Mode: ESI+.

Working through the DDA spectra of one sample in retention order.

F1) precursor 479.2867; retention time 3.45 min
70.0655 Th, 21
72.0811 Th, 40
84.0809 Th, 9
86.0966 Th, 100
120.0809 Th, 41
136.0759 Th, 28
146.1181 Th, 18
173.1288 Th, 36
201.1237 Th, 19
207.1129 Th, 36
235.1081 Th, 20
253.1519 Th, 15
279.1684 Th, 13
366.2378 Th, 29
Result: Ion C24H39N4O6+, likely [M+H]+ of C24H38N4O6; structure open. Likely class: Polypeptides.
Peak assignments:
366.2378 = C19H32N3O4+
235.1081 = C12H15N2O3+
207.1129 = C11H15N2O2+
201.1237 = C9H17N2O3+
173.1288 = C8H17N2O2+
146.1181 = C7H16NO2+
136.0759 = C8H10NO+
120.0809 = C8H10N+
86.0966 = C5H12N+
84.0809 = C5H10N+
72.0811 = C4H10N+
70.0655 = C4H8N+

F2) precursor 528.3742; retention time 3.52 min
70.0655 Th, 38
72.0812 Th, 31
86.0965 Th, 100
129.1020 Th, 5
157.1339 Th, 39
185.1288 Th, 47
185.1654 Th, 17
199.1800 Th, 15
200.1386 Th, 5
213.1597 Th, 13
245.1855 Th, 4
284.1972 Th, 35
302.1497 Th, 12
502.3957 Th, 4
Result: Ion C26H50N5O6+, likely [M+H]+ of C26H49N5O6; structure open.
Peak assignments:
284.1972 = C14H26N3O3+
245.1855 = C12H25N2O3+
213.1597 = C11H21N2O2+
200.1386 = C9H18N3O2+
199.1800 = C11H23N2O+
185.1654 = C10H21N2O+
185.1288 = C9H17N2O2+
157.1339 = C8H17N2O+
129.1020 = C6H13N2O+
86.0965 = C5H12N+
72.0812 = C4H10N+
70.0655 = C4H8N+

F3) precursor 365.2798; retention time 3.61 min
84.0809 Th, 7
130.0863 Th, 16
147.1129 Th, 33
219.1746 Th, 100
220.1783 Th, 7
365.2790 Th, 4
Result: Ion C21H37N2O3+, likely [M+H]+ of C21H36N2O3; structure open. Likely class: Carboxylic acids and derivatives.
Peak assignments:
365.2790 = C21H37N2O3+ precursor
219.1746 = C15H23O+
147.1129 = C6H15N2O2+
130.0863 = C6H12NO2+
84.0809 = C5H10N+
Ranked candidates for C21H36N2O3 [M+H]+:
CC(C)(C)c1cc(CNCCCCC(N)C(=O)O)cc(C(C)(C)C)c1O (in silico): 0.20
none of these: 0.80

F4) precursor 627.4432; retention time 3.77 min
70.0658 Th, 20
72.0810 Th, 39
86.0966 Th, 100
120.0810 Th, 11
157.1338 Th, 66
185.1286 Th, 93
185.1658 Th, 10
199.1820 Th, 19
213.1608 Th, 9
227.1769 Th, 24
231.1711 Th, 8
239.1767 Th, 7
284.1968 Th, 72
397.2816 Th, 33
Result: Ion C31H59N6O7+, likely [M+H]+ of C31H58N6O7; structure open.
Peak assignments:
397.2816 = C20H37N4O4+
284.1968 = C14H26N3O3+
239.1767 = C13H23N2O2+
231.1711 = C11H23N2O3+
213.1608 = C11H21N2O2+
185.1658 = C10H21N2O+
185.1286 = C9H17N2O2+
157.1338 = C8H17N2O+
120.0810 = C8H10N+
86.0966 = C5H12N+
72.0810 = C4H10N+
70.0658 = C4H8N+

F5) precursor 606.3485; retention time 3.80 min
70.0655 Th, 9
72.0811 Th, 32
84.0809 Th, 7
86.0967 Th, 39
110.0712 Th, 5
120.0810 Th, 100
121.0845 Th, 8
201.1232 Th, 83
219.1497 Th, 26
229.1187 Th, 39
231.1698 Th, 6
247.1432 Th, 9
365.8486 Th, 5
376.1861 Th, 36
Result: Ion C30H48N5O8+, likely [M+H]+ of C30H47N5O8; structure open. Likely class: Carboxylic acids and derivatives.
Peak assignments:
376.1861 = C19H26N3O5+
231.1698 = C11H23N2O3+
229.1187 = C10H17N2O4+
219.1497 = C13H19N2O+
201.1232 = C9H17N2O3+
120.0810 = C8H10N+
110.0712 = C5H8N3+
86.0967 = C5H12N+
84.0809 = C5H10N+
72.0811 = C4H10N+
70.0655 = C4H8N+

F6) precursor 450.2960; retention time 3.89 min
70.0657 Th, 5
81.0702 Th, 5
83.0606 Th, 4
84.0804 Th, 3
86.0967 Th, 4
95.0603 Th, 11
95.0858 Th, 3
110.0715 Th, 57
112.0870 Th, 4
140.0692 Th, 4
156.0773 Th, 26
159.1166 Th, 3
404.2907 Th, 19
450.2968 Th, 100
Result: Ion C24H40N3O5+, likely [M+H]+ of C24H39N3O5; structure open. Likely class: Carboxylic acids and derivatives.
Peak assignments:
450.2968 = C24H40N3O5+ precursor
404.2907 = C23H38N3O3+
159.1166 = C12H15+
156.0773 = C6H10N3O2+
112.0870 = C5H10N3+
110.0715 = C5H8N3+
95.0858 = C7H11+
95.0603 = C5H7N2+
86.0967 = C5H12N+
84.0804 = C5H10N+
83.0606 = C4H7N2+
81.0702 = C6H9+
70.0657 = C4H8N+

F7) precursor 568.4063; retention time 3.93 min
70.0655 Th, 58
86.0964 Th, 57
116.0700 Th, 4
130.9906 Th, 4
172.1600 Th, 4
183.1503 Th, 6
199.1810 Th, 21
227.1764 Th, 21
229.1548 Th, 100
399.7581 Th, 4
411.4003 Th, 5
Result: Ion C29H54N5O6+, likely [M+H]+ of C29H53N5O6; structure open.
Peak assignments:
229.1548 = C11H21N2O3+
227.1764 = C12H23N2O2+
199.1810 = C11H23N2O+
183.1503 = C10H19N2O+
86.0964 = C5H12N+
70.0655 = C4H8N+

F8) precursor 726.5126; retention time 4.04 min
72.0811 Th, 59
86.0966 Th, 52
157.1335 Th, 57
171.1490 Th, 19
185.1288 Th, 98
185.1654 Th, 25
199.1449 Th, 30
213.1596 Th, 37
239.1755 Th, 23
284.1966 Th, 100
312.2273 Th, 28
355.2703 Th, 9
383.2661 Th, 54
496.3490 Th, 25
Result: Ion C36H68N7O8+, likely [M+H]+ of C36H67N7O8; structure open. Likely class: Carboxylic acids and derivatives.
Peak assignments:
496.3490 = C25H46N5O5+
355.2703 = C18H35N4O3+
284.1966 = C14H26N3O3+
239.1755 = C13H23N2O2+
213.1596 = C11H21N2O2+
199.1449 = C10H19N2O2+
185.1654 = C10H21N2O+
185.1288 = C9H17N2O2+
171.1490 = C9H19N2O+
157.1335 = C8H17N2O+
86.0966 = C5H12N+
72.0811 = C4H10N+

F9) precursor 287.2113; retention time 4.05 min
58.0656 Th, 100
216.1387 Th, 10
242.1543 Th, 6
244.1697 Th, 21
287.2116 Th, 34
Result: Formula C18H26N2O ([M+H]+), rings plus double bonds: 7. No structure assigned.
Peak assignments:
287.2116 = C18H27N2O+ precursor
244.1697 = C16H22NO+
242.1543 = C16H20NO+
216.1387 = C14H18NO+
58.0656 = C3H8N+

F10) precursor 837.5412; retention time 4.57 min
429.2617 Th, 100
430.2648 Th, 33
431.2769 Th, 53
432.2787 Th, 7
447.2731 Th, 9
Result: Not annotated.

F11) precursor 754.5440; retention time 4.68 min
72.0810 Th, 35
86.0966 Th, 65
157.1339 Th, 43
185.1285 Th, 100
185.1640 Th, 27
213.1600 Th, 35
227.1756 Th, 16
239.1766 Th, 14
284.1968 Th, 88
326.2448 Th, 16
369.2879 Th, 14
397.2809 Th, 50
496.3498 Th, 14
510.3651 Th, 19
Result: Ion C38H72N7O8+, likely [M+H]+ of C38H71N7O8; structure open.
Peak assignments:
510.3651 = C26H48N5O5+
496.3498 = C25H46N5O5+
326.2448 = C17H32N3O3+
284.1968 = C14H26N3O3+
239.1766 = C13H23N2O2+
227.1756 = C12H23N2O2+
213.1600 = C11H21N2O2+
185.1285 = C9H17N2O2+
157.1339 = C8H17N2O+
86.0966 = C5H12N+
72.0810 = C4H10N+

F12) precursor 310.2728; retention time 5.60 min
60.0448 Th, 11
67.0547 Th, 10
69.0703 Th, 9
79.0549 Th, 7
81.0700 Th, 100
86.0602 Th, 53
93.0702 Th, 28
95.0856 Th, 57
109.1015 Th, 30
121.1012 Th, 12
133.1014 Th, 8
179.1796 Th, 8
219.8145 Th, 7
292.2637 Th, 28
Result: Ion formula C19H36NO2+; adduct and structure open.
Peak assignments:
292.2637 = C19H34NO+
179.1796 = C13H23+
133.1014 = C10H13+
121.1012 = C9H13+
109.1015 = C8H13+
95.0856 = C7H11+
93.0702 = C7H9+
86.0602 = C4H8NO+
81.0700 = C6H9+
79.0549 = C6H7+
69.0703 = C5H9+
67.0547 = C5H7+
60.0448 = C2H6NO+

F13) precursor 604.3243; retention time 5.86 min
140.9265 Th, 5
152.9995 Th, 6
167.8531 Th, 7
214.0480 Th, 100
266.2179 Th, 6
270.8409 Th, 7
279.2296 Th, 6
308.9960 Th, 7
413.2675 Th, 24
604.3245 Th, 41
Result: Ion C34H47NNaO7+, likely [M+Na]+ of C34H47NO7; structure open. Likely class: Steroids and steroid derivatives. Another ion of the same compound would help confirm this.
Peak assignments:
604.3245 = C34H47NNaO7+ precursor
279.2296 = C16H32NaO2+
214.0480 = C10H9NNaO3+

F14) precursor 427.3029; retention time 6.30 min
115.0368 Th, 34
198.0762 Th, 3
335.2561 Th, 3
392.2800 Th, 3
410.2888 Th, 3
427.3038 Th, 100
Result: Ion C22H44NaO6+, likely [M+Na]+ of C22H44O6; structure open.
Peak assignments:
427.3038 = C22H44NaO6+ precursor
335.2561 = C19H36NaO3+
115.0368 = C3H8NaO3+

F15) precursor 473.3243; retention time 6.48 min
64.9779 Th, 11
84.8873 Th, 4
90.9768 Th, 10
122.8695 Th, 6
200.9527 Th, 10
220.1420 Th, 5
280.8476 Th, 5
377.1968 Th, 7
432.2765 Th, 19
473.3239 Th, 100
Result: Unknown.

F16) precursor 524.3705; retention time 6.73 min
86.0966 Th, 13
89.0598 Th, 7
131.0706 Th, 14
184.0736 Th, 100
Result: Ion formula C26H55NO7P+; adduct and structure open. Likely class: Glycerophospholipids.
Peak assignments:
184.0736 = C5H15NO4P+
131.0706 = C6H11O3+
86.0966 = C5H12N+

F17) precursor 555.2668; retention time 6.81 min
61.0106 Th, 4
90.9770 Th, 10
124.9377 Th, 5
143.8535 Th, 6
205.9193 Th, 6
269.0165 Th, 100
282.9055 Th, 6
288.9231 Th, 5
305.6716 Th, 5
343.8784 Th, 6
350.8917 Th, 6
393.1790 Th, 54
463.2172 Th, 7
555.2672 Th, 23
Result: Unknown.

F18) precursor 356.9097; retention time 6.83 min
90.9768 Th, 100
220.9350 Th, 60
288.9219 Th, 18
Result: No confident match or formula.

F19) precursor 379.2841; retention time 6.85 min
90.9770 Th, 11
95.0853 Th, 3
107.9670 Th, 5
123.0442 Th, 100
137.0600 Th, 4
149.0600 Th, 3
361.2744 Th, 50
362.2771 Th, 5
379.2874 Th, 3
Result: Ion C23H39O4+, likely [M+H]+ of C23H38O4; structure open.
Peak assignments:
379.2874 = C23H39O4+ precursor
361.2744 = C23H37O3+
123.0442 = C7H7O2+

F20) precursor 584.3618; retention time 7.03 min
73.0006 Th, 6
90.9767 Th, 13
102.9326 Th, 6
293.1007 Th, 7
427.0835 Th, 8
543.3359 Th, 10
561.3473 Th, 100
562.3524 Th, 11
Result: No confident match or formula.

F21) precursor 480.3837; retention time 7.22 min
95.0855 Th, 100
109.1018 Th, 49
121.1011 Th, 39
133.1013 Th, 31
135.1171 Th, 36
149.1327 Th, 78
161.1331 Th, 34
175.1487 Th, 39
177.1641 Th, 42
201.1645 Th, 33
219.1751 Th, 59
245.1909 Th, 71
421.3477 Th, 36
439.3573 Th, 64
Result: Best ion formula, uncertain: C32H50NO2+.
Peak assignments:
439.3573 = C30H47O2+
421.3477 = C30H45O+
245.1909 = C17H25O+
219.1751 = C15H23O+
201.1645 = C15H21+
177.1641 = C13H21+
175.1487 = C13H19+
161.1331 = C12H17+
149.1327 = C11H17+
135.1171 = C10H15+
133.1013 = C10H13+
121.1011 = C9H13+
109.1018 = C8H13+
95.0855 = C7H11+
